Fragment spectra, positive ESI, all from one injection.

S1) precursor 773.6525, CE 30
# DOMINANT, > 33 %
184.0732 [C5H15NO4P+]
# MINOR, ≤ 8 %
632.5702
-> Lipid SM 39:1;O2 (C44H89N2O6P, [M+H]+); chains and positions are not fixed. Confidence 0.97. Observed at 16.4 min.

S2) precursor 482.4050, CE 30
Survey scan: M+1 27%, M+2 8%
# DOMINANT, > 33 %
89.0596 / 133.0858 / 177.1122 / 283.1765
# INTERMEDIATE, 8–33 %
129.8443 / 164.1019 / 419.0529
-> Likely formula C25H52O7 ([M+NH4]+, ion C25H56NO7+). Confidence 0.91. Observed at 16.4 min.
Ranked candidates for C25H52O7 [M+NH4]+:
- CCCCCCCCCCCCCOCCOCCOCCOCCOCCOCCO, p=28%
- CCCCCCCCCCCC(C)OCCOCCOCCOCCOCCOCCO (in silico), p=6%
- something else, p=66%

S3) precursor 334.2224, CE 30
# DOMINANT, > 33 %
51.9473 / 97.0652 [C6H9O+] / 101.0599 [C5H9O2+] / 113.0591 [C6H9O2+] / 115.0744 [C6H11O2+] / 131.0703 [C6H11O3+] / 149.0911
-> Composition C16H32NO6+; not identified further. Confidence 0.95. Observed at 16.4 min.

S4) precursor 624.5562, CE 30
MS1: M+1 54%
# DOMINANT, > 33 %
325.2742 / 339.2901 / 512.2485
# INTERMEDIATE, 8–33 %
78.0168 / 87.0216 / 172.0549 / 266.8447 / 456.1841 / 511.2439 / 513.2417 / 589.5184 [C38H69O4+]
-> DG 17:1_18:1, C38H70O5, [M+NH4]+; diacylglycerol by its class-specific fragments. Observed at 16.4 min.

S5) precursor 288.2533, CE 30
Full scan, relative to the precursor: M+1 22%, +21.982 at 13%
# DOMINANT, > 33 %
88.0757 [C4H10NO+] / 106.0860 [C4H12NO2+]
# INTERMEDIATE, 8–33 %
69.9435 / 85.9491 / 138.0554 / 154.1254 / 168.9160 / 227.1996 [C14H27O2+] / 264.0927 / 288.2552 [precursor]
-> [M+H]+ of C16H33NO3: Lauryl diethanolamide, CCCCCCCCCCCC(=O)N(CCO)CCO, or an isomer much like it. Confidence 0.95. Observed at 16.4 min.
Ranked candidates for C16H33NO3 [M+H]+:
- Lauryl diethanolamide, CCCCCCCCCCCC(=O)N(CCO)CCO, p=15%
- something else, p=85%

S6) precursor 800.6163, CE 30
# DOMINANT, > 33 %
184.0731 [C5H15NO4P+]
# MINOR, ≤ 8 %
114.0912 [C6H12NO+] / 185.0780
-> Best ion formula, uncertain: C45H87NO8P+. Observed at 16.4 min.

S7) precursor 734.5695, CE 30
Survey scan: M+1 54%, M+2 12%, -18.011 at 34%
# DOMINANT, > 33 %
593.5503 [C38H73O4+]
# INTERMEDIATE, 8–33 %
83.0854 [C6H11+] / 95.0851 [C7H11+] / 594.5567
# MINOR, ≤ 8 %
85.1010 [C6H13+] / 109.1015 [C8H13+] / 111.1169 [C8H15+] / 123.1169 [C9H15+] / 137.1324 [C10H17+] / 521.1434 / 699.2350
-> [M+H]+ of PE 35:0, C40H80NO8P (rule-based lipid annotation). Observed at 16.3 min.

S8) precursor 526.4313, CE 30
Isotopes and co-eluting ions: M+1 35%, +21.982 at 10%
# DOMINANT, > 33 %
89.0597 / 133.0858 / 177.1122 / 327.2015 [C14H31O8+]
# INTERMEDIATE, 8–33 %
88.1124 / 127.8846 / 147.0323 / 452.4285
-> Likely formula C27H56O8 ([M+NH4]+, ion C27H60NO8+). Confidence 0.96. Observed at 16.4 min.
Ranked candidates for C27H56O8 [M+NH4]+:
- CCCCCCCCCCCCCOCCOCCOCCOCCOCCOCCOCCO, p=19%
- CCCCCCCCCCCC(C)OCCOCCOCCOCCOCCOCCOCCO (in silico), p=10%
- something else, p=71%

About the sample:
Instrument: Thermo Orbitrap ID-X Tribrid
Study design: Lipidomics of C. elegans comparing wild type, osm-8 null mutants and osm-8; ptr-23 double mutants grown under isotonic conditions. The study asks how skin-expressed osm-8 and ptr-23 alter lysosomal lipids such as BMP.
Method: positive mode lipidomics, C18
Run type: pooled QC
Sample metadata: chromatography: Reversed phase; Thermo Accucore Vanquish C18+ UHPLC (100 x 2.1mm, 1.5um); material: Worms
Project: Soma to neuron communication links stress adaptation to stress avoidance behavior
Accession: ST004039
